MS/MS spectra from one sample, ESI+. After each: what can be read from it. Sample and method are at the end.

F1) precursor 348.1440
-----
295.0965 : 1.000 = C18H15O4+ (2 H2O + NH3 lost)
267.1016 : 0.371 = C17H15O3+ (CH7NO3 lost)
249.0907 : 0.115 = C17H13O2+ (CH9NO4 lost)
313.1067 : 0.068 = C18H17O5+ (H2O + NH3 lost)
221.0965 : 0.055 = C16H13O+
277.0853 : 0.036
225.0922 : 0.033
-----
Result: The ion is C18H22NO6+. (p = 0.99). RT 207 s.

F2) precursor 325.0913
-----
181.0494 : 1.000 = C9H9O4+
81.0336 : 0.448 = C5H5O+
325.0924 : 0.330 = precursor
109.0284 : 0.203 = C6H5O2+
140.0466 : 0.071
155.0703 : 0.067 = C8H11O3+
69.0339 : 0.064 = C4H5O+
99.0442 : 0.053 = C5H7O2+
199.0606 : 0.040 = C9H11O5+
95.0489 : 0.038
160.0756 : 0.034
289.1801 : 0.033
71.0494 : 0.031
-----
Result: The ion is C15H17O8+. (p = 0.97). RT 208 s.
Chance of each structure for C15H20O10 [M+H-2H2O]+: 0.16 COc1cc(C(=O)OCC2OC(O)C(O)C(O)C2O)cc(OC)c1O | 0.84 other

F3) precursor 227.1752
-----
86.0965 : 1.000 = C5H12N+
227.1754 : 0.474 = precursor
154.1590 : 0.280 = C10H20N+ (C2H3NO2 lost)
182.1539 : 0.208 = C11H20NO+ (CH3NO lost)
199.1804 : 0.203 = C11H23N2O+ (CO lost)
114.0913 : 0.120 = C6H12NO+
167.0701 : 0.042
69.0702 : 0.036
98.0966 : 0.033
-----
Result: The ion is C12H23N2O2+. Class: Carboxylic acids and derivatives. (p = 1.00). RT 208 s.

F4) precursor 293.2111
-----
149.0961 : 1.000 = C10H13O+
99.0441 : 0.892 = C5H7O2+
293.2121 : 0.681 = precursor
107.0855 : 0.639 = C8H11+
125.0961 : 0.607 = C8H13O+
275.2007 : 0.601 = C18H27O2+ (H2O lost)
171.1167 : 0.600
71.0494 : 0.577 = C4H7O+
119.0856 : 0.572 = C9H11+
81.0700 : 0.506 = C6H9+
147.1169 : 0.493
109.0649 : 0.471 = C7H9O+
133.1010 : 0.463
127.1117 : 0.451 = C8H15O+
93.0699 : 0.449 = C7H9+
123.0804 : 0.448 = C8H11O+
95.0856 : 0.430 = C7H11+
189.1276 : 0.428 = C13H17O+
-----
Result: The ion is C18H29O3+. (p = 1.00). RT 210 s.

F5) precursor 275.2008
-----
275.2003 : 1.000 = precursor
171.1168 : 0.398 = C13H15+
147.1168 : 0.391
189.1274 : 0.383 = C13H17O+ (C5H10O lost)
247.0962 : 0.353
119.0856 : 0.321 = C9H11+
145.1013 : 0.267
257.1897 : 0.266 = C18H25O+ (H2O lost)
105.0700 : 0.245 = C8H9+
133.1013 : 0.237
217.0499 : 0.212
135.0803 : 0.193 = C9H11O+
95.0855 : 0.189 = C7H11+
232.0731 : 0.171
107.0855 : 0.171 = C8H11+
109.1011 : 0.169 = C8H13+
123.0804 : 0.157 = C8H11O+
217.1595 : 0.157 = C15H21O+ (C3H6O lost)
-----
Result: The ion is C18H27O2+. (p = 1.00). RT 211 s.

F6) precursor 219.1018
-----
219.1017 : 1.000 = precursor
189.0910 : 0.915 = C12H13O2+ (CH2O lost)
174.0675 : 0.404 = C11H10O2+•
201.0907 : 0.368 = C13H13O2+ (H2O lost)
159.0805 : 0.301 = C11H11O+ (C2H4O2 lost)
131.0855 : 0.284 = C10H11+ (C3H4O3 lost)
159.1167 : 0.186
157.0649 : 0.175 = C11H9O+ (C2H6O2 lost)
141.0698 : 0.151 = C11H9+ (C2H6O3 lost)
129.0698 : 0.138 = C10H9+ (C3H6O3 lost)
169.0646 : 0.133 = C12H9O+ (CH6O2 lost)
186.0676 : 0.129 = C12H10O2+•
175.0753 : 0.121 = C11H11O2+ (C2H4O lost)
191.1067 : 0.096 = C12H15O2+ (CO lost)
173.1321 : 0.085
158.0727 : 0.083
145.1009 : 0.077
161.0966 : 0.069 = C11H13O+ (C2H2O2 lost)
-----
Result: The ion is C13H15O3+. (p = 1.00). RT 212 s.

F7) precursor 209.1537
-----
151.1117 : 1.000 = C10H15O+ (C3H6O lost)
209.1536 : 0.865 = precursor
191.1067 : 0.857
123.0803 : 0.708 = C8H11O+ (C5H10O lost)
163.1115 : 0.680 = C11H15O+ (C2H6O lost)
109.0647 : 0.679 = C7H9O+
149.0598 : 0.674
145.1012 : 0.671
121.0646 : 0.631 = C8H9O+ (C5H12O lost)
133.1011 : 0.619
93.0699 : 0.581 = C7H9+
149.0960 : 0.579 = C10H13O+ (C3H8O lost)
107.0855 : 0.552 = C8H11+
125.0596 : 0.540 = C7H9O2+ (C6H12 lost)
99.0441 : 0.533 = C5H7O2+
177.0543 : 0.495
121.1012 : 0.484
81.0700 : 0.483 = C6H9+
-----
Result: The ion is C13H21O2+. (p = 1.00). RT 213 s.

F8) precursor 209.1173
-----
151.1117 : 1.000 = C10H15O+ (C2H2O2 lost)
191.1066 : 0.922 = C12H15O2+ (H2O lost)
149.0597 : 0.806 = C9H9O2+ (C3H8O lost)
209.1160 : 0.729 = precursor
163.1118 : 0.641 = C11H15O+ (CH2O2 lost)
121.0647 : 0.636 = C8H9O+ (C4H8O2 lost)
123.0804 : 0.626 = C8H11O+ (C4H6O2 lost)
93.0699 : 0.622 = C7H9+
177.0546 : 0.574
133.1010 : 0.563
107.0855 : 0.562 = C8H11+
121.1011 : 0.551
145.1012 : 0.546
125.0595 : 0.512 = C7H9O2+ (C5H8O lost)
109.0648 : 0.489 = C7H9O+
149.0961 : 0.477 = C10H13O+ (C2H4O2 lost)
191.1428 : 0.473
99.0441 : 0.453 = C5H7O2+
-----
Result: Ion C12H17O3+, likely [M+H]+ of C12H16O3; structure open. (p = 0.73). RT 213 s.

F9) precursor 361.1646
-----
181.0858 : 1.000 = C10H13O3+
189.0909 : 0.761 = C12H13O2+
167.0702 : 0.607 = C9H11O3+
285.1123 : 0.288 = C17H17O4+ (C3H8O2 lost)
161.0596 : 0.284 = C10H9O2+
163.0754 : 0.249 = C10H11O2+
361.1623 : 0.234 = precursor
157.0648 : 0.202 = C11H9O+
257.1176 : 0.195 = C16H17O3+
107.0491 : 0.191 = C7H7O+
121.0647 : 0.176 = C8H9O+
151.0752 : 0.176 = C9H11O2+
137.0596 : 0.145 = C8H9O2+
153.0545 : 0.141 = C8H9O3+
315.1231 : 0.136 = C18H19O5+ (C2H6O lost)
253.0855 : 0.135
225.0910 : 0.130 = C15H13O2+
129.0698 : 0.127 = C10H9+
-----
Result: The ion is C20H25O6+. (p = 1.00). RT 213 s.

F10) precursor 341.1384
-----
187.0752 : 1.000 = C12H11O2+
281.1172 : 0.699 = C18H17O3+ (C2H4O2 lost)
309.1119 : 0.695 = C19H17O4+ (CH4O lost)
167.0703 : 0.564 = C9H11O3+
341.1389 : 0.458 = precursor
249.0910 : 0.365 = C17H13O2+ (C3H8O3 lost)
129.0697 : 0.297 = C10H9+
161.0596 : 0.265 = C10H9O2+
221.0960 : 0.249 = C16H13O+
277.0859 : 0.224 = C18H13O3+ (C2H8O2 lost)
159.0802 : 0.202 = C11H11O+
107.0490 : 0.135 = C7H7O+
137.0595 : 0.128 = C8H9O2+
326.1158 : 0.117 = C19H18O5+•
294.0899 : 0.110
105.0701 : 0.108 = C8H9+
175.0752 : 0.108 = C11H11O2+
133.0648 : 0.098 = C9H9O+
-----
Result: The ion is C20H21O5+. (p = 0.98). RT 215 s.

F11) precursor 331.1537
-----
151.0753 : 1.000 = C9H11O2+
137.0596 : 0.602 = C8H9O2+
331.1519 : 0.387 = precursor
189.0910 : 0.362 = C12H13O2+
227.1067 : 0.349 = C15H15O2+
255.1015 : 0.319 = C16H15O3+ (C3H8O2 lost)
287.1277 : 0.300 = C17H19O4+ (C2H4O lost)
163.0753 : 0.231 = C10H11O2+
285.1122 : 0.194 = C17H17O4+ (C2H6O lost)
149.0597 : 0.167 = C9H9O2+
253.1222 : 0.157 = C17H17O2+ (C2H6O3 lost)
195.0801 : 0.144 = C14H11O+
253.0860 : 0.138 = C16H13O3+ (C3H10O2 lost)
119.0491 : 0.119 = C8H7O+
157.0649 : 0.113 = C11H9O+
313.1439 : 0.112 = C19H21O4+ (H2O lost)
91.0542 : 0.103 = C7H7+
129.0697 : 0.084 = C10H9+
-----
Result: The ion is C19H23O5+. (p = 1.00). RT 215 s.

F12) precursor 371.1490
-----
167.0702 : 1.000 = C9H11O3+
175.0753 : 0.426 = C11H11O2+
191.0701 : 0.422 = C11H11O3+
312.1501 : 0.193
353.2483 : 0.175
219.0650 : 0.142 = C12H11O4+
354.1688 : 0.124
199.0750 : 0.117 = C13H11O2+
187.0756 : 0.112 = C12H11O2+
339.1227 : 0.105 = C20H19O5+ (CH4O lost)
371.1495 : 0.096 = precursor
261.0909 : 0.091 = C18H13O2+
353.1381 : 0.091 = C21H21O5+ (H2O lost)
321.1122 : 0.085 = C20H17O4+ (CH6O2 lost)
307.0964 : 0.080 = C19H15O4+ (C2H8O2 lost)
157.1005 : 0.075 = C12H13+
107.0491 : 0.072 = C7H7O+
107.0854 : 0.070 = C8H11+
-----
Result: Ion formula probably C21H23O6+. (p = 0.81). RT 216 s.

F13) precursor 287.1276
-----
227.1066 : 1.000 = C15H15O2+ (C2H4O2 lost)
255.1016 : 0.710 = C16H15O3+ (CH4O lost)
195.0802 : 0.513 = C14H11O+ (C3H8O3 lost)
287.1303 : 0.495 = precursor
163.0751 : 0.386 = C10H11O2+
151.0755 : 0.277 = C9H11O2+
223.0749 : 0.260 = C15H11O2+ (C2H8O2 lost)
149.0598 : 0.256 = C9H9O2+
137.0597 : 0.237 = C8H9O2+
167.0849 : 0.234 = C13H11+
269.1895 : 0.171
121.0647 : 0.147 = C8H9O+
135.0804 : 0.133 = C9H11O+
105.0700 : 0.132 = C8H9+
159.1169 : 0.123 = C12H15+
145.1011 : 0.121
251.1798 : 0.117
95.0857 : 0.110 = C7H11+
-----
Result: Ion C17H19O4+, likely [M+H]+ of C17H18O4; structure open. (p = 0.94). RT 216 s.

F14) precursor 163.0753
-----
105.0335 : 1.000 = C7H5O+ (C3H6O lost)
163.0753 : 0.369 = precursor
107.0855 : 0.081 = C8H11+ (C2O2 lost)
145.1011 : 0.074
69.0338 : 0.066 = C4H5O+ (C6H6O lost)
131.0491 : 0.064 = C9H7O+ (CH4O lost)
121.1011 : 0.056
93.0700 : 0.047 = C7H9+ (C3H2O2 lost)
145.0648 : 0.035
95.0490 : 0.034
135.1169 : 0.033
117.0698 : 0.032
135.0802 : 0.032
-----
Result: The ion is C10H11O2+. (p = 1.00). RT 216 s.

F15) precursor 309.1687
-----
309.1693 : 1.000 = precursor
81.0700 : 0.572 = C6H9+
109.0648 : 0.404 = C7H9O+
291.1957 : 0.272
121.1010 : 0.237
107.0858 : 0.231 = C8H11+
123.0805 : 0.231 = C8H11O+
93.0699 : 0.227 = C7H9+
99.0442 : 0.222 = C5H7O2+
125.0961 : 0.212 = C8H13O+
95.0490 : 0.187 = C6H7O+
273.1845 : 0.179
163.1118 : 0.178 = C11H15O+
145.1008 : 0.175
95.0855 : 0.159 = C7H11+
67.0545 : 0.155 = C5H7+
105.0698 : 0.153 = C8H9+
99.0804 : 0.151 = C6H11O+
-----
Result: The ion is C17H25O5+. Another ion of the same compound would help confirm this. (p = 0.91). RT 217 s.

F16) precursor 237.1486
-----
237.1477 : 1.000 = precursor
139.0753 : 0.698 = C8H11O2+ (C6H10O lost)
151.0753 : 0.394 = C9H11O2+ (C5H10O lost)
219.1376 : 0.246 = C14H19O2+ (H2O lost)
99.0805 : 0.203 = C6H11O+
159.1169 : 0.196 = C12H15+ (C2H6O3 lost)
95.0855 : 0.182 = C7H11+
127.1118 : 0.172 = C8H15O+
123.0806 : 0.159 = C8H11O+
141.0910 : 0.154 = C8H13O2+ (C6H8O lost)
109.0648 : 0.141 = C7H9O+
71.0494 : 0.130 = C4H7O+
149.0959 : 0.118 = C10H13O+ (C4H8O2 lost)
121.0649 : 0.101 = C8H9O+
219.1016 : 0.100
93.0699 : 0.098 = C7H9+
81.0701 : 0.090 = C6H9+
163.0750 : 0.088 = C10H11O2+ (C4H10O lost)
-----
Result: The ion is C14H21O3+. (p = 1.00). RT 221 s.

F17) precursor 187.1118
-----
187.1117 : 1.000 = precursor
145.0648 : 0.280 = C10H9O+ (C3H6 lost)
159.0919 : 0.087
159.0802 : 0.083 = C11H11O+ (C2H4 lost)
145.1011 : 0.076
159.1167 : 0.067 = C12H15+ (CO lost)
107.0491 : 0.046 = C7H7O+ (C6H8 lost)
133.0649 : 0.045 = C9H9O+ (C4H6 lost)
131.0855 : 0.039 = C10H11+ (C3H4O lost)
132.0812 : 0.024
117.0698 : 0.022 = C9H9+ (C4H6O lost)
131.0491 : 0.018 = C9H7O+ (C4H8 lost)
169.1010 : 0.016 = C13H13+ (H2O lost)
146.0724 : 0.016
121.0645 : 0.016 = C8H9O+ (C5H6 lost)
93.0697 : 0.013 = C7H9+ (C6H6O lost)
158.0726 : 0.013
144.0807 : 0.012
-----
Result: The ion is C13H15O+. (p = 0.99). RT 223 s.

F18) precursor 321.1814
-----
168.1019 : 1.000 = C9H14NO2+
150.0914 : 0.740 = C9H12NO+
178.0862 : 0.593 = C10H12NO2+
108.0808 : 0.524 = C7H10N+
126.0913 : 0.420 = C7H12NO+
275.1755 : 0.332 = C16H23N2O2+ (CH2O2 lost)
303.1696 : 0.278 = C17H23N2O3+ (H2O lost)
196.0967 : 0.260 = C10H14NO3+
83.0856 : 0.238 = C6H11+
136.0756 : 0.149 = C8H10NO+
293.1852 : 0.102 = C16H25N2O3+ (CO lost)
55.0548 : 0.080 = C4H7+
233.1656 : 0.064 = C14H21N2O+ (C3H4O3 lost)
261.1608 : 0.060
134.0963 : 0.059 = C9H12N+
123.0416 : 0.059
81.0700 : 0.048 = C6H9+
93.0698 : 0.046 = C7H9+
-----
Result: Ion C17H25N2O4+, likely [M+H]+ of C17H24N2O4; structure open. (p = 0.90). RT 223 s.

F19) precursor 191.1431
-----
191.1429 : 1.000 = precursor
107.0855 : 0.446 = C8H11+ (C5H8O lost)
173.1324 : 0.409 = C13H17+ (H2O lost)
109.1011 : 0.376 = C8H13+ (C5H6O lost)
133.1010 : 0.295
121.1011 : 0.288
131.0854 : 0.287 = C10H11+ (C3H8O lost)
147.1167 : 0.204
105.0698 : 0.154 = C8H9+ (C5H10O lost)
149.1324 : 0.141 = C11H17+ (C2H2O lost)
145.1011 : 0.140
71.0494 : 0.128
135.0804 : 0.126 = C9H11O+ (C4H8 lost)
93.0699 : 0.107 = C7H9+ (C6H10O lost)
119.0855 : 0.099 = C9H11+ (C4H8O lost)
121.0647 : 0.086 = C8H9O+ (C5H10 lost)
85.0649 : 0.085 = C5H9O+
149.0959 : 0.077 = C10H13O+ (C3H6 lost)
-----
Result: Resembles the [M+H]+ spectrum of b-Caryophyllene oxide (C=C1CCC2OC2(C)CCC2C1CC2(C)C, m/z 221.1900); the precursor differs by -C2H6. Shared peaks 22, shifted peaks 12. Ion C13H19O+, neutral C13H18O. The scaffold is a hypothesis. RT 227 s.

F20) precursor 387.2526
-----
387.2510 : 1.000 = precursor
369.2424 : 0.704 = C24H33O3+ (H2O lost)
351.2318 : 0.419 = C24H31O2+ (2 H2O lost)
145.1010 : 0.177
333.2211 : 0.169 = C24H29O+ (3 H2O lost)
209.1328 : 0.141 = C16H17+
341.2480 : 0.138 = C23H33O2+ (CH2O2 lost)
199.1483 : 0.122 = C15H19+
95.0852 : 0.120 = C7H11+
227.1433 : 0.119 = C16H19O+
159.1169 : 0.116 = C12H15+
119.0855 : 0.112 = C9H11+
93.0698 : 0.102 = C7H9+
195.1164 : 0.101 = C15H15+
323.2372 : 0.099 = C23H31O+ (CH2O2 + H2O lost)
157.1006 : 0.096 = C12H13+
81.0700 : 0.094 = C6H9+
137.0595 : 0.088 = C8H9O2+
-----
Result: The ion is C24H35O4+. Class: Steroids and steroid derivatives. (p = 1.00). RT 227 s.

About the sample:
Source given for the study: environmental samples
Acquired on: Q Exactive
Method: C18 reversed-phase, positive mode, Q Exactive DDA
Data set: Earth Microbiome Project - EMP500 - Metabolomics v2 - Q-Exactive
